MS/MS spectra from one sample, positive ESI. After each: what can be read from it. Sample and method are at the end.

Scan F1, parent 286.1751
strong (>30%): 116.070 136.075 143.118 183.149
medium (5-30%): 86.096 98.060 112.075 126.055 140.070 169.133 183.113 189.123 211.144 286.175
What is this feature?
Fragments: 183.149 C10H19N2O+, 143.118 C7H15N2O+, 136.075 C8H10NO+, 116.070 C5H10NO2+. Likely formula C13H23N3O4 ([M+H]+, ion C13H24N3O4+). It comes off at 0.6 min.
Structure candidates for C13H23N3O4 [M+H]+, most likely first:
- CC(C)CC(N)C(=O)NCC(=O)N1CCCC1C(=O)O (0.10)
- Ile-Gly-Pro, CCC(C)C(N)C(=O)NCC(=O)N1CCCC1C(=O)O (0.05)
- not listed (0.85)

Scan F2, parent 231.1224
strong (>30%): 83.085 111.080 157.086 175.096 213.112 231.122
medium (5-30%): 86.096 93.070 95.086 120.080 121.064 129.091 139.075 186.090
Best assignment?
Best formula C11H18O5 as [M+H]+; not identified further. It comes off at 2.1 min.

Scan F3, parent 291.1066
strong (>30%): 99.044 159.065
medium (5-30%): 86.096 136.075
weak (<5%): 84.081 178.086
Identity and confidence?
Fragments: 159.065 C7H11O4+, 99.044 C5H7O2+. Likely formula C12H18O8 ([M+H]+, ion C12H19O8+). It comes off at 2.8 min.

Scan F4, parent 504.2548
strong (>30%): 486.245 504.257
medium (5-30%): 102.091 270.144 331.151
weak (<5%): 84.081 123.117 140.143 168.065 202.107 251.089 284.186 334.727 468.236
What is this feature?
Ion formula probably C25H39NNaO8+. It comes off at 3.3 min.

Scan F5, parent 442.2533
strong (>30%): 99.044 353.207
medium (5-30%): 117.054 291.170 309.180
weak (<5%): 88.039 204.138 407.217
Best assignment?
Likely formula C21H32N2O7 ([M+NH4]+, ion C21H36N3O7+). Likely class: Carboxylic acids and derivatives. It comes off at 3.5 min.

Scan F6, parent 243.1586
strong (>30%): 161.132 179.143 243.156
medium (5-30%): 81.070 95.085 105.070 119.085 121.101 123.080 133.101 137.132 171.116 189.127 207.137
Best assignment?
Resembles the [M+H]+ spectrum of Dodecanedioic acid (O=C(O)CCCCCCCCCCC(=O)O, m/z 231.1591); the precursor differs by +C. Ion C13H23O4+, neutral C13H22O4. The scaffold is a hypothesis. It comes off at 3.5 min.

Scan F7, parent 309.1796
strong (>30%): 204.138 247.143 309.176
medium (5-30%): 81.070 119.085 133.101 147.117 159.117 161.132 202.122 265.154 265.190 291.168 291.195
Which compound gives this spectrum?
Ion formula probably C16H25N2O4+. This ion alone may not settle the call. It comes off at 3.6 min.

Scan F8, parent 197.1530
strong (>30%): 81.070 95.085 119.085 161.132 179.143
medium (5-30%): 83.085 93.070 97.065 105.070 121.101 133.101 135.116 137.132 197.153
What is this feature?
Assigned ions: 179.143 C12H19O+, 161.132 C12H17+, 95.085 C7H11+, 81.070 C6H9+. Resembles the [M+H-H2O]+ spectrum of 3-hydroxylauric acid (CCCCCCCCCC(O)CC(=O)O, m/z 199.1693); the precursor differs by -H2. Ion formula C12H21O2+. Treat the relationship as a lead only. It comes off at 3.7 min.

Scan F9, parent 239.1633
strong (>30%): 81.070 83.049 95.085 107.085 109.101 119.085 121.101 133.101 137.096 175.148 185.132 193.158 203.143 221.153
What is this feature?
Composition C14H23O3+; not identified further. It comes off at 3.9 min.

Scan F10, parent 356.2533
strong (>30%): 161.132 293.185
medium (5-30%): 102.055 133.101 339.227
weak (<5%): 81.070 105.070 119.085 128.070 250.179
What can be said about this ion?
Main product ions: 339.227 C18H31N2O4+, 293.185 C16H25N2O3+, 161.132 C12H17+, 133.101 C10H13+. Likely formula C18H30N2O4 ([M+NH4]+, ion C18H34N3O4+). It comes off at 4.3 min.

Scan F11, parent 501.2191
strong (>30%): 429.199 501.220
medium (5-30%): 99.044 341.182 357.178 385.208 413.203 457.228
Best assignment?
Peaks explained: 457.228 C23H34N2NaO6+, 429.199 C21H30N2NaO6+, 413.203 C21H30N2NaO5+, 357.178 C18H26N2NaO4+, 341.182 C18H26N2NaO3+, 99.044 C5H7O2+. Likely formula C24H34N2O8 ([M+Na]+, ion C24H34N2NaO8+). It comes off at 4.5 min.

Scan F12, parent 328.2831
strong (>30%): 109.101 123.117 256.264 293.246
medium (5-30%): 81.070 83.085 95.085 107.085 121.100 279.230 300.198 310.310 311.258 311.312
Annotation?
Composition C19H38NO3+; not identified further. It comes off at 5.6 min.

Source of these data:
Species: Homo sapiens
Instrument: Q Exactive
Preparation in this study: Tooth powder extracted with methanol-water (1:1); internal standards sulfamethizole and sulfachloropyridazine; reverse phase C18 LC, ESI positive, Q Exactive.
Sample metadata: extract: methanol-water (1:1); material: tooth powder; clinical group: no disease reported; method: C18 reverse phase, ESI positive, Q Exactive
Dataset: phase2 1000 teeth
